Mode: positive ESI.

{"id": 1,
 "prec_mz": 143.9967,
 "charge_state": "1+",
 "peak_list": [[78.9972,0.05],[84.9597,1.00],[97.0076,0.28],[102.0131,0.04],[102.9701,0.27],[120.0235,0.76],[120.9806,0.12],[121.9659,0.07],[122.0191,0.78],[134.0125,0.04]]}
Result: No annotation. tR 158 s.

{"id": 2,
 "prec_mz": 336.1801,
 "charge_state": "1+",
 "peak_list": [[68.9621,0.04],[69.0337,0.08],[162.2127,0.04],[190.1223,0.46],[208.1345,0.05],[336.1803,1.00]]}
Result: Composition C18H26NO5+; not identified further. Estimated probability 0.98. tR 162 s.
Assigned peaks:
336.1803 C18H26NO5+ (precursor)
190.1223 C12H16NO+
69.0337 C4H5O+

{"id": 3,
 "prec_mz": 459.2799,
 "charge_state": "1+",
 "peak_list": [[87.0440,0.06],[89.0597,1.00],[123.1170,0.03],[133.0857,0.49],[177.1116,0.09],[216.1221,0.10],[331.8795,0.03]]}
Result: decaethylene glycol, OCCOCCOCCOCCOCCOCCOCCOCCOCCOCCO; C20H42O11, [M+H]+. No standard was run. Estimated probability 0.90. tR 164 s.
Possible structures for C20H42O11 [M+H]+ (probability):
decaethylene glycol, OCCOCCOCCOCCOCCOCCOCCOCCOCCOCCO: 90%
something else: 10%
Assigned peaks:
177.1116 C8H17O4+ (piece *CCOCCOCCOCCO)
133.0857 C6H13O3+ (piece *CCOCCOCCO)
89.0597 C4H9O2+ (piece *CCOCCO)
87.0440 C4H7O2+

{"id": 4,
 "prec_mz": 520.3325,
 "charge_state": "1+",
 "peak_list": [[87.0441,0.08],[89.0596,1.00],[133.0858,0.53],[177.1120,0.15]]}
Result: Neutral formula C22H46O12 ([M+NH4]+); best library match undecaethylene glycol, SMILES OCCOCCOCCOCCOCCOCCOCCOCCOCCOCCOCCO. tR 170 s.
Assigned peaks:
177.1120 C8H17O4+ (piece *CCOCCOCCOCCO)
133.0858 C6H13O3+ (piece *CCOCCOCCO)
89.0596 C4H9O2+ (piece *CCOCCO)
87.0441 C4H7O2+

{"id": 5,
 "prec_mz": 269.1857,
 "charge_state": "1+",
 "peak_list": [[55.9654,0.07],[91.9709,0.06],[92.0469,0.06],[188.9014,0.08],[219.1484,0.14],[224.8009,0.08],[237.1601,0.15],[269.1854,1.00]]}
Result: No confident match or formula. tR 170 s.

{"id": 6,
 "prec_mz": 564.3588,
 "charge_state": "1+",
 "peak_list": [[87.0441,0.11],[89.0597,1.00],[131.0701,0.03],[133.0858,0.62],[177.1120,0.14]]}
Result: [M+NH4]+ of C24H50O13. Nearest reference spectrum dodecaethylene glycol, C(O)COCCOCCOCCOCCOCCOCCOCCOCCOCCOCCOCCO; the fit is partial, so an isomer is as likely. Compound class: Organic oxygen compounds > Organooxygen compounds. tR 177 s.
Assigned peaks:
177.1120 C8H17O4+
133.0858 C6H13O3+
131.0701 C6H11O3+
89.0597 C4H9O2+
87.0441 C4H7O2+

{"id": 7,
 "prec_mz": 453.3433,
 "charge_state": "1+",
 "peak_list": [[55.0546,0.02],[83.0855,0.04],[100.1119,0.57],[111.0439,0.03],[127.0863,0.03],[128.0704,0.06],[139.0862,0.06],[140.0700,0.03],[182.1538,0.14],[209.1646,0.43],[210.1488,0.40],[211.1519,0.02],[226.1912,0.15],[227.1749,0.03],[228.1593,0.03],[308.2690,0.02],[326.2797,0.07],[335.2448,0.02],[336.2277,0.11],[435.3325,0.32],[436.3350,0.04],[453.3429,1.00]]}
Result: Composition C24H45N4O4+; not identified further. Class: Lactams. Estimated probability 1.00. tR 180 s.
Assigned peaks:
453.3429 C24H45N4O4+ (precursor)
435.3325 C24H43N4O3+ (loss of H2O)
336.2277 C18H30N3O3+
326.2797 C18H36N3O2+
228.1593 C12H22NO3+
227.1749 C12H23N2O2+
226.1912 C12H24N3O+
210.1488 C12H20NO2+
209.1646 C12H21N2O+
182.1538 C11H20NO+
140.0700 C7H10NO2+
139.0862 C7H11N2O+
128.0704 C6H10NO2+
127.0863 C6H11N2O+
111.0439 C6H7O2+
100.1119 C6H14N+
83.0855 C6H11+
55.0546 C4H7+

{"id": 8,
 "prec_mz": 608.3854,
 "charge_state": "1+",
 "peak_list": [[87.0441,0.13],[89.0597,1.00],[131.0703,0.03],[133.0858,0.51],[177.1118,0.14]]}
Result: C26H54O14, [M+NH4]+: HO-PEG13-OH or an isomer (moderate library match). OCCOCCOCCOCCOCCOCCOCCOCCOCCOCCOCCOCCOCCO. tR 182 s.
Assigned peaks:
177.1118 C8H17O4+
133.0858 C6H13O3+
89.0597 C4H9O2+
87.0441 C4H7O2+

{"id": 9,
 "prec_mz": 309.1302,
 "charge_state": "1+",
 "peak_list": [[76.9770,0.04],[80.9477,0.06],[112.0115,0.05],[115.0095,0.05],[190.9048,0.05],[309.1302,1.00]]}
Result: No confident match or formula. tR 186 s.

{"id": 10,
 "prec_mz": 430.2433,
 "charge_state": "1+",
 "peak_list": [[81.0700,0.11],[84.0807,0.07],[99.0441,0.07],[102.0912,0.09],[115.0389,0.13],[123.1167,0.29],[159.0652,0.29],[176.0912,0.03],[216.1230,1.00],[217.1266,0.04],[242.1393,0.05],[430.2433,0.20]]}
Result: Composition C21H36NO8+; not identified further. Class: Carboxylic acids and derivatives. Estimated probability 0.99. tR 186 s.
Assigned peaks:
430.2433 C21H36NO8+ (precursor)
242.1393 C12H20NO4+
216.1230 C10H18NO4+
159.0652 C7H11O4+
123.1167 C9H15+
115.0389 C5H7O3+
102.0912 C5H12NO+
99.0441 C5H7O2+
84.0807 C5H10N+
81.0700 C6H9+

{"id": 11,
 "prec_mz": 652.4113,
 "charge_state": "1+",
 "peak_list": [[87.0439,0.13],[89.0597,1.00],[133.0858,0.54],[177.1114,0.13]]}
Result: [M+NH4]+ of C28H58O15. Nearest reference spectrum HO-PEG14-OH, OCCOCCOCCOCCOCCOCCOCCOCCOCCOCCOCCOCCOCCOCCO; the fit is partial, so an isomer is as likely. tR 187 s.
Assigned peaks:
177.1114 C8H17O4+
133.0858 C6H13O3+
89.0597 C4H9O2+
87.0439 C4H7O2+

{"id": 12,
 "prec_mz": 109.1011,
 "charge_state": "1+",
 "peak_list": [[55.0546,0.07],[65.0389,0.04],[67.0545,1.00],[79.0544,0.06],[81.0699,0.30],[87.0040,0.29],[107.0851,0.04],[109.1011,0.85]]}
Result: Composition C8H13+; not identified further. Estimated probability 1.00. tR 190 s.
Assigned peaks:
109.1011 C8H13+ (precursor)
81.0699 C6H9+ (loss of C2H4)
79.0544 C6H7+ (loss of C2H6)
67.0545 C5H7+ (loss of C3H6)
55.0546 C4H7+ (loss of C4H6)

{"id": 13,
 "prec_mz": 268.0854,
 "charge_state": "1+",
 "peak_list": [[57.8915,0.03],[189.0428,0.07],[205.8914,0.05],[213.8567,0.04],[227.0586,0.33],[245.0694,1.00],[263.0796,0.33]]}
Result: No confident match or formula. tR 196 s.

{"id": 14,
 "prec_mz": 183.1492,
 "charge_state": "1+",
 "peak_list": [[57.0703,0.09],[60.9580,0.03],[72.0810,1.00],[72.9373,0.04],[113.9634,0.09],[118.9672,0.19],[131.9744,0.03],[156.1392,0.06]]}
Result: Composition C10H19N2O+; not identified further. Estimated probability 1.00. tR 203 s.
Assigned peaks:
72.0810 C4H10N+
57.0703 C4H9+

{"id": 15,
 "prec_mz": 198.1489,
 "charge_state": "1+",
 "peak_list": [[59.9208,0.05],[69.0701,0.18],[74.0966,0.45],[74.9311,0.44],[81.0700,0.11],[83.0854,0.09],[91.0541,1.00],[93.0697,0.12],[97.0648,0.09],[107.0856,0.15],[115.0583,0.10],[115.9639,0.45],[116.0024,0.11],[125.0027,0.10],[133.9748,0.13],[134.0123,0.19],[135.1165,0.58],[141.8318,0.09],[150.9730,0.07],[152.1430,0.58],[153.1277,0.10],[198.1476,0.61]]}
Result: Composition C11H20NO2+; not identified further. Estimated probability 0.96. tR 211 s.
Assigned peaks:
198.1476 C11H20NO2+ (precursor)
153.1277 C10H17O+ (loss of CH3NO)
152.1430 C10H18N+ (loss of CH2O2)
135.1165 C10H15+ (loss of CH5NO2)
107.0856 C8H11+ (loss of C3H9NO2)
97.0648 C6H9O+
93.0697 C7H9+
91.0541 C7H7+
83.0854 C6H11+
81.0700 C6H9+
74.0966 C4H12N+
69.0701 C5H9+

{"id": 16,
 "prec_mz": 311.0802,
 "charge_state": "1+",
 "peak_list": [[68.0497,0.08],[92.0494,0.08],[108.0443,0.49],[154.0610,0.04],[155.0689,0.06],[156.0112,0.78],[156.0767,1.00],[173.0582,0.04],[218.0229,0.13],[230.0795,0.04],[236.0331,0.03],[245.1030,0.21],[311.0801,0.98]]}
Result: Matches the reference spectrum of Sulfadimethoxine. Formula C12H14N4O4S, ion [M+H]+, structure COc1cc(NS(=O)(=O)c2ccc(N)cc2)nc(OC)n1. The isomer Sulfadoxine (COc1ncnc(NS(=O)(=O)c2ccc(N)cc2)c1OC) fits about as well. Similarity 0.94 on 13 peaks. tR 218 s.
Assigned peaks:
311.0801 C12H15N4O4S+ (precursor)
245.1030 C12H13N4O2+ (loss of H2O2S)
218.0229 C6H8N3O4S+ (loss of C6H7N)
156.0767 C6H10N3O2+
156.0112 C6H6NO2S+
154.0610 C6H8N3O2+
108.0443 C6H6NO+
92.0494 C6H6N+

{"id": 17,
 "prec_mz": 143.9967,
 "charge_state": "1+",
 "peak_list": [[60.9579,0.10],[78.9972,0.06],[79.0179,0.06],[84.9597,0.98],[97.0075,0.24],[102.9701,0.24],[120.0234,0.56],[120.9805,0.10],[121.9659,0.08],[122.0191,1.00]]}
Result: No annotation. tR 220 s.

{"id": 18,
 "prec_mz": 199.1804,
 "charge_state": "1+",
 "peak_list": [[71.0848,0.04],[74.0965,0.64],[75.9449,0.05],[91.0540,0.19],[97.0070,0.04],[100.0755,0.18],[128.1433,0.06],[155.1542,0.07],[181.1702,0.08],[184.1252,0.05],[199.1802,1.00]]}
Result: Ion C11H23N2O+, likely [M+H]+ of C11H22N2O; structure open. Class: Organic carbonic acids and derivatives. Estimated probability 0.90. tR 223 s.
Possible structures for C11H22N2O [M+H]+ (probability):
3-cyclohexyl-1,1-diethylurea, CCN(CC)C(=O)NC1CCCCC1: 13%
something else: 87%
Assigned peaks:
199.1802 C11H23N2O+ (precursor)
181.1702 C11H21N2+ (loss of H2O)
155.1542 C9H19N2+ (loss of C2H4O)
128.1433 C8H18N+ (loss of C3H5NO)
100.0755 C5H10NO+ (loss of C6H13N)
91.0540 C7H7+
74.0965 C4H12N+
71.0848 C5H11+

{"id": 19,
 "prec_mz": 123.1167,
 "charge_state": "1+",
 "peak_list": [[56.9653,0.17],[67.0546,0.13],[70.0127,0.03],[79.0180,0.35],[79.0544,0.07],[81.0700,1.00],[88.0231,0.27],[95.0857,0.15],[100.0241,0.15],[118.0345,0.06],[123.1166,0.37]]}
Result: Composition C9H15+; not identified further. Estimated probability 1.00. tR 225 s.
Assigned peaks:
123.1166 C9H15+ (precursor)
95.0857 C7H11+ (loss of C2H4)
81.0700 C6H9+ (loss of C3H6)
79.0544 C6H7+ (loss of C3H8)
67.0546 C5H7+ (loss of C4H8)

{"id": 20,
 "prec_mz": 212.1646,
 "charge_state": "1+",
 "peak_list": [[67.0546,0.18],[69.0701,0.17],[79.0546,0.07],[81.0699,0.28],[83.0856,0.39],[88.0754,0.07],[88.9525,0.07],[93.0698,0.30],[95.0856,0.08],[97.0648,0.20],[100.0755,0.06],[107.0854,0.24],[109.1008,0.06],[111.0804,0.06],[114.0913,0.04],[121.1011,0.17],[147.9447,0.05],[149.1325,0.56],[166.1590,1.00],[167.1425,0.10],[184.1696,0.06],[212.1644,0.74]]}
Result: Composition C12H22NO2+; not identified further. Estimated probability 1.00. tR 235 s.
Assigned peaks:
212.1644 C12H22NO2+ (precursor)
184.1696 C11H22NO+ (loss of CO)
167.1425 C11H19O+ (loss of CH3NO)
166.1590 C11H20N+ (loss of CH2O2)
149.1325 C11H17+ (loss of CH5NO2)
121.1011 C9H13+ (loss of C3H9NO2)
114.0913 C6H12NO+ (loss of C6H10O)
111.0804 C7H11O+
109.1008 C8H13+
107.0854 C8H11+
100.0755 C5H10NO+
97.0648 C6H9O+
95.0856 C7H11+
93.0698 C7H9+
88.0754 C4H10NO+
83.0856 C6H11+
81.0699 C6H9+
79.0546 C6H7+
69.0701 C5H9+
67.0546 C5H7+

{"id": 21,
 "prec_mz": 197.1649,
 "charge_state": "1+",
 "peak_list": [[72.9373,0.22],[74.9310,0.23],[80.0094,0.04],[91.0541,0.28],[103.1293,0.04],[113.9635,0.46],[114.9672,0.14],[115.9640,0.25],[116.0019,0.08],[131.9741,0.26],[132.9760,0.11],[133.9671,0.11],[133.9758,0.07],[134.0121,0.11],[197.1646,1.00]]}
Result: No confident match or formula. tR 241 s.

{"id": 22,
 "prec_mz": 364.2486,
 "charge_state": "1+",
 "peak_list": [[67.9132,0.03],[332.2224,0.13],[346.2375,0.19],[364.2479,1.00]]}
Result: Composition C21H34NO4+; not identified further. Estimated probability 0.97. tR 246 s.
Assigned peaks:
364.2479 C21H34NO4+ (precursor)
346.2375 C21H32NO3+ (loss of H2O)
332.2224 C20H30NO3+ (loss of CH4O)

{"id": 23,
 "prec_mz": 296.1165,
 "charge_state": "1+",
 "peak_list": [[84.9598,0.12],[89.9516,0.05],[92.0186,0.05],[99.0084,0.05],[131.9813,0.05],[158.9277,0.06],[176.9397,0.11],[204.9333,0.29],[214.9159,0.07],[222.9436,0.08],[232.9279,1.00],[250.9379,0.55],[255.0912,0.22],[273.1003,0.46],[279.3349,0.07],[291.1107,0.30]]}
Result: No confident match or formula. tR 249 s.

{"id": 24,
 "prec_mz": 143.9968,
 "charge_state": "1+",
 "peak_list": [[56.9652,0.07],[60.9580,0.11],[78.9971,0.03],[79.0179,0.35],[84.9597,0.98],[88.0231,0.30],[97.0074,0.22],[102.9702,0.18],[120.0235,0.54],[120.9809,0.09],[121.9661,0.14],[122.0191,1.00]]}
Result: No annotation. tR 250 s.

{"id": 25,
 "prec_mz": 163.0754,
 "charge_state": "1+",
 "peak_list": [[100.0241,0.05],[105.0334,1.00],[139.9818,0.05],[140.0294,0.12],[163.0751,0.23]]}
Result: Composition C10H11O2+; not identified further. Estimated probability 0.94. tR 254 s.
Possible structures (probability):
3-hydroxypropyl benzoate, O=C(OCCCO)c1ccccc1 as [M+H-H2O]+: 5%
Benzoylacetone, CC(=O)CC(=O)c1ccccc1 as [M+H]+: 5%
Allyl benzoate, C=CCOC(=O)c1ccccc1 as [M+H]+: 4%
something else: 86%
Assigned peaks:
163.0751 C10H11O2+ (precursor)
105.0334 C7H5O+ (loss of C3H6O)

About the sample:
Mass spectrometer: Q Exactive
Sample: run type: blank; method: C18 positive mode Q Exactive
Data set: ONR Primary - Human-Plasma
Keywords: GNPS, metabolomics, sleep, humans
MassIVE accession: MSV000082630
